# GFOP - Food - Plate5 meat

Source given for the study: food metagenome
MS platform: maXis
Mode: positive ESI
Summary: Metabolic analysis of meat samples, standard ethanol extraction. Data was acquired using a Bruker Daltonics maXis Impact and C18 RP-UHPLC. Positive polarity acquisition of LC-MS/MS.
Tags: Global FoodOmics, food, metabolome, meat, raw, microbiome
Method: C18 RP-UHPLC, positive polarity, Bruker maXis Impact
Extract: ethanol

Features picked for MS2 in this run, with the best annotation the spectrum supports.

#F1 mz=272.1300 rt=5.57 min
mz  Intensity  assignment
115.055  2725  C9H7+
135.045  4939  C8H7O2+
143.050  3120  C10H7O+
159.045  798  C10H7O2+
171.045  2512  C11H7O2+
173.061  1042  C11H9O2+
201.056  10000  C12H9O3+
202.059  1136
272.130  1482  precursor
Assignment: C16H17NO3, seen as [M+H]+. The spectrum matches Piperyline, O=C(C=CC=Cc1ccc2c(c1)OCO2)N1CCCC1 (MSI level 2). Class: Organoheterocyclic compounds / Benzodioxoles.

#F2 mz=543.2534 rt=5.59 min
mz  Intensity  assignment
135.045  470  C8H7O2+
201.056  1989  C12H9O3+
272.130  10000  C16H18NO3+
273.134  1628
Assignment: The ion is C32H35N2O6+. Likely class: Benzodioxoles. (p = 1.00)

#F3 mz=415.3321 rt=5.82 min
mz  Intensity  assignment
112.088  1348  C5H10N3+
115.088  872  C5H11N2O+
116.072  869  C5H10NO2+
158.094  3413  C6H12N3O2+
174.114  701  C8H16NO3+
200.203  581  C12H26NO+
216.136  3604  C9H18N3O3+
241.219  627  C15H29O2+
298.241  1016  C17H32NO3+
340.263  683
356.283  1108  C20H38NO4+
357.288  1581  C18H37N4O3+
398.305  1362  C21H40N3O4+
415.332  10000  precursor
Assignment: Ion C21H43N4O4+, likely [M+H]+ of C21H42N4O4; structure open. (p = 0.97)

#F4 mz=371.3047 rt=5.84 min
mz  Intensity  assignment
70.067  581  C4H8N+
112.088  1749  C5H10N3+
115.088  833  C5H11N2O+
144.103  3193  C7H14NO2+
158.094  1912  C6H12N3O2+
169.098  492  C8H13N2O2+
186.125  10000  C8H16N3O2+
186.186  612  C11H24NO+
187.128  877
312.256  2903  C18H34NO3+
313.259  475
354.278  3008  C19H36N3O3+
355.282  579
371.305  8784  precursor
Assignment: Ion C19H39N4O3+, likely [M+H]+ of C19H38N4O3; structure open. (p = 0.99).
Possible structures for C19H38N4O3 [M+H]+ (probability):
CCCCCCCCCCC(=O)NC(CCCN=C(N)N)C(=O)OCC, p=48%
none of these, p=52%

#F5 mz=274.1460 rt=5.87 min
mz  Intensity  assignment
115.056  3005  C9H7+
117.071  535  C9H9+
135.045  10000  C8H7O2+
136.049  584
143.050  3291  C10H7O+
145.066  591  C10H9O+
150.057  522  C8H8NO2+
159.046  728  C10H7O2+
171.045  2561  C11H7O2+
173.061  1022  C11H9O2+
201.056  7744  C12H9O3+
202.060  812
274.147  525  precursor
Assignment: Putatively Piperlonguminine (C16H19NO3, [M+H]+): CC(C)CNC(=O)C=CC=Cc1ccc2c(c1)OCO2

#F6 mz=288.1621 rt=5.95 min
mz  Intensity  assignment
135.045  10000  C8H7O2+ methylenedioxybenzyl or methoxybenzoyl
136.049  802
138.093  3000  C8H12NO+
288.162  3401  precursor
Assignment: Piperanine, C17H21NO3, [M+H]+, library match (level 2). SMILES O=C(C=CCCc1ccc2c(c1)OCO2)N1CCCCC1

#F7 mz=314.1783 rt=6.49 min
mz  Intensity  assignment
103.056  2209  C8H7+
131.050  10000  C9H7O+
132.054  975
135.045  570  C8H7O2+
138.093  1973  C8H12NO+
161.061  2632  C10H9O2+
314.178  994  precursor
Assignment: The ion is C19H24NO3+. Likely class: Benzodioxoles. (p = 1.00)

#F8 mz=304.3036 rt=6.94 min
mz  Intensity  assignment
91.056  6938  C7H7+
92.060  701
131.003  420
212.240  10000  C14H30N+
213.245  1458
304.304  8276  precursor
Assignment: [M]+ of C21H38N: Benzododecinium, CCCCCCCCCCCC[N+](C)(C)Cc1ccccc1, or an isomer much like it. Likely class: Benzene and substituted derivatives. (p = 0.96).
Possible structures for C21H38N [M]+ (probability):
Benzododecinium, CCCCCCCCCCCC[N+](C)(C)Cc1ccccc1, p=96%
none of these, p=4%

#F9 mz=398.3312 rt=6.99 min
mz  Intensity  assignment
84.089  522
85.030  8564  C4H5O2+
86.034  610
135.043  589  C8H7O2+
139.113  542  C9H15O+
144.104  1267  C7H14NO2+
339.261  847
398.332  10000  precursor
Assignment: Ion C23H44NO4+, likely [M]+ of C23H44NO4; structure open. Likely class: Fatty Acyls. (p = 0.97)

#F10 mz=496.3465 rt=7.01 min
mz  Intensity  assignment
104.109  2062  C5H14NO+
125.001  720  C2H6O4P+
184.075  10000
185.079  650
313.278  555
478.336  475  C24H49NO6P+
496.346  2267  precursor
Assignment: The ion is C24H51NO7P+. Likely class: Glycerophospholipids. (p = 0.99)

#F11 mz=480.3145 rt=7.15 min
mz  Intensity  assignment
104.108  715  C5H14NO+
155.010  752  C3H8O5P+
184.076  1243  C12H10NO+
265.256  609  C18H33O+
308.296  1332  C20H38NO+
309.302  536
339.293  10000  C21H39O3+
340.298  3296
Assignment: The ion is C23H47NO7P+. Likely class: Glycerophospholipids. (p = 1.00)

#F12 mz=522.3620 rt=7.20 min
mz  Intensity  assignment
104.109  2302  C5H14NO+
125.001  625  C2H6O4P+
184.075  10000
185.078  684
339.293  461
504.351  470  C26H51NO6P+
522.362  2255  precursor
Assignment: The ion is C26H53NO7P+. Likely class: Glycerophospholipids. (p = 1.00)

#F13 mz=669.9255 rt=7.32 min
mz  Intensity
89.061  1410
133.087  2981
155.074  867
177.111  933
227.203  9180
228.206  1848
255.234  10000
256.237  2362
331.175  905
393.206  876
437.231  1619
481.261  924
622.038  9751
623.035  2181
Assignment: Unassigned.

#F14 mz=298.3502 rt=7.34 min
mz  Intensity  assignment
156.176  198  C10H22N+
158.192  1237  C10H24N+
159.194  140
184.207  208  C12H26N+
186.224  1425  C12H28N+
187.229  98
298.350  10000  precursor
Assignment: The ion is C20H44N+. Likely class: Organonitrogen compounds. (p = 1.00)

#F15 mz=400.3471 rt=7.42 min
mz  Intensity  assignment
85.030  8975  C4H5O2+
86.034  698
135.046  1170
144.104  2092  C7H14NO2+
184.076  406
239.239  681  C16H31O+
341.272  2239  C20H37O4+
342.276  427
400.346  10000  precursor
Assignment: The ion is C23H46NO4+. (p = 1.00)

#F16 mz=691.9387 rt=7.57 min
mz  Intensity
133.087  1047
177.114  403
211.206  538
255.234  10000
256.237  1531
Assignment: No annotation.

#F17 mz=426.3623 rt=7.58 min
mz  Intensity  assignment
85.030  8057  C4H5O2+
86.033  704
144.102  1581  C7H14NO2+
247.244  346  C18H31+
265.255  452  C18H33O+
367.290  1266
426.363  10000  precursor
Assignment: The ion is C25H48NO4+. Likely class: Fatty Acyls. (p = 1.00)

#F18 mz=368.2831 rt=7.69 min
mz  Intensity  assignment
93.071  830  C7H9+
95.087  880  C7H11+
107.086  735  C8H11+
121.101  687  C9H13+
126.130  734
135.044  1898  C8H7O2+
138.128  758  C9H16N+
140.144  1353  C9H18N+
192.139  797  C12H18NO+
276.235  1765  C18H30NO+
306.245  684  C19H32NO2+
308.262  8726  C19H34NO2+
309.264  1361
368.283  10000  precursor
Assignment: The ion is C21H38NO4+. (p = 0.98)

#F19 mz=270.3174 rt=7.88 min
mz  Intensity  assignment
71.087  421  C5H11+
85.102  1166  C6H13+
131.004  480
149.013  410
270.318  10000  precursor
Assignment: The ion is C18H40N+. Likely class: Organonitrogen compounds. (p = 0.99)

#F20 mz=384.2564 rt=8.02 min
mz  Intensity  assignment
123.045  422  C7H7O2+
131.050  1558  C9H7O+
135.045  10000  C8H7O2+
136.049  826
157.066  430  C11H9O+
161.060  1173  C10H9O2+
283.172  494  C19H23O2+
384.257  2288  precursor
Assignment: [M+H]+, C24H33NO3, CC(C)CNC(=O)C=CC=CCCCCCCC=Cc1ccc2c(c1)OCO2, guineensine [level 2] The spectrum does not place double bonds or branches. (Organoheterocyclic compounds > Benzodioxoles)

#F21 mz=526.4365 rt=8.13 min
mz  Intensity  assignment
89.061  4246
133.087  10000
134.087  490
177.113  4568
178.117  545
239.148  667  C10H23O6+
283.177  649  C12H27O7+
327.204  5889  C14H31O8+
Assignment: Ion C27H60NO8+, likely [M+NH4]+ of C27H56O8; structure open. Likely class: Organooxygen compounds. (p = 0.98).
Possible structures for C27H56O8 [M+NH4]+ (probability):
CCCCCCCCCCCCCOCCOCCOCCOCCOCCOCCOCCO, p=19%
CCCCCCCCCCCC(C)OCCOCCOCCOCCOCCOCCOCCO (in silico), p=10%
none of these, p=71%

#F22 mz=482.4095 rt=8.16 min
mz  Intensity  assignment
89.061  6963
133.086  10000
134.090  861
177.116  3633
178.121  784
195.122  1757  C8H19O5+
239.151  1892  C10H23O6+
283.176  6699  C12H27O7+
284.186  887
319.195  707
337.208  1031
Assignment: The ion is C25H56NO7+. Likely class: Organooxygen compounds. (p = 1.00)

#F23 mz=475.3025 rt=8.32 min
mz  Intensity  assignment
250.992  467
251.049  10000
252.052  1462
307.111  9546  C16H20O4P+
308.116  2316
325.126  571
363.175  9551  C20H28O4P+
364.177  2383
419.238  1014  C24H36O4P+
Assignment: Ion C28H44O4P+, likely [M+H]+ of C28H43O4P; structure open. Likely class: Organic phosphoric acids and derivatives. (p = 0.90).
Possible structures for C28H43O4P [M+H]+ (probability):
bis(2,4-ditert-butylphenyl) hydrogen phosphate, CC(C)(C)c1ccc(OP(=O)(O)Oc2ccc(C(C)(C)C)cc2C(C)(C)C)c(C(C)(C)C)c1, p=30%
bis(2,6-ditert-butylphenyl) hydrogen phosphate, CC(C)(C)c1cccc(C(C)(C)C)c1OP(=O)(O)Oc1c(C(C)(C)C)cccc1C(C)(C)C, p=7%
CC(C)(C)CC(C)(C)c1ccc(OP(=O)(O)Oc2ccc(C(C)(C)CC(C)(C)C)cc2)cc1, p=4%
bis(3,5-ditert-butylphenyl) hydrogen phosphate, CC(C)(C)c1cc(OP(=O)(O)Oc2cc(C(C)(C)C)cc(C(C)(C)C)c2)cc(C(C)(C)C)c1, p=3%
none of these, p=56%

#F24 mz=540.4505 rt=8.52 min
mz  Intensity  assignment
89.060  5273
90.065  1189
133.087  10000
177.115  2671
239.151  1091  C10H23O6+
283.173  1343  C12H27O7+
283.264  9512  C18H35O2+
284.266  3008
311.291  1161
327.203  3259  C14H31O8+
349.189  1063
Assignment: The ion is C28H62NO8+. Likely class: Organooxygen compounds. (p = 0.96)

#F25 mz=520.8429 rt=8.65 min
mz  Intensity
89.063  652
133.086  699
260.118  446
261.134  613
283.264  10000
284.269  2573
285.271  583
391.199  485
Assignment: No confident match or formula.

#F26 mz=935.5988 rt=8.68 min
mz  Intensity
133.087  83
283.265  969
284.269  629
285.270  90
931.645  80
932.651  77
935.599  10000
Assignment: No annotation.

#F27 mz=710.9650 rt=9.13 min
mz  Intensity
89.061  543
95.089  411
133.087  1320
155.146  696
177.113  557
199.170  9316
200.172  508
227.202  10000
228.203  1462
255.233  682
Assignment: Unassigned.

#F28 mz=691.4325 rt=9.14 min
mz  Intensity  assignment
109.104  186
133.088  381
155.145  326  C10H19O+
171.138  305
199.170  3105
200.175  461
227.202  3235
228.205  731
255.229  299  C12H27N6+
331.181  186
625.384  172
688.426  207
689.406  199
691.428  10000  precursor
Assignment: Ion C41H52FN8O+; neutral C41H51FN8O, RDBE 20; structure open.

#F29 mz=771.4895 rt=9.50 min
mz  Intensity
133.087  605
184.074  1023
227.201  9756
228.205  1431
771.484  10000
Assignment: Not annotated.

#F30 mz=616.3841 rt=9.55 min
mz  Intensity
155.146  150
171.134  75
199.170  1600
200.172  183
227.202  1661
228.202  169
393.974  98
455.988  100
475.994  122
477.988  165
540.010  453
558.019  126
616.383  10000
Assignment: Unassigned.

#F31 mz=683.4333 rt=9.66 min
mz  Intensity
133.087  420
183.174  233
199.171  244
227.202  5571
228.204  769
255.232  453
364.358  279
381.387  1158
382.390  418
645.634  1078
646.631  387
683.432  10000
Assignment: No annotation.

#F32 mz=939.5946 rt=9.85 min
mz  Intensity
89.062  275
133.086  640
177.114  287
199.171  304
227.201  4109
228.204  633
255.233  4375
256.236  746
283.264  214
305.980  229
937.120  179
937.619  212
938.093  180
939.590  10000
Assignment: Unknown.

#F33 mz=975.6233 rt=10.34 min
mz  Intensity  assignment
133.083  630
190.901  458
227.203  3467  C14H27O2+
228.205  1008
255.234  1049  C16H31O2+
283.263  4373  C18H35O2+
284.272  688
305.977  510
311.288  625
887.560  642
888.067  1697
888.569  1169
973.138  774
975.619  10000  precursor
Assignment: [M+NH4]+ of C53H83NO14: 001, RAD, COC1CC2CCC(C)C(O)(O2)C(=O)C(=O)N2CCCCC2C(=O)OC(C(C)CC2CCC(OCCO)C(OC)C2)CC(=O)C(C)C=C(C)C(O)C(OC)C(=O)C(C)CC(C)C=CC=CC=C1C, or an isomer much like it. (p = 0.93).
Possible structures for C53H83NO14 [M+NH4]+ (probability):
001, RAD, COC1CC2CCC(C)C(O)(O2)C(=O)C(=O)N2CCCCC2C(=O)OC(C(C)CC2CCC(OCCO)C(OC)C2)CC(=O)C(C)C=C(C)C(O)C(OC)C(=O)C(C)CC(C)C=CC=CC=C1C, p=11%
none of these, p=89%
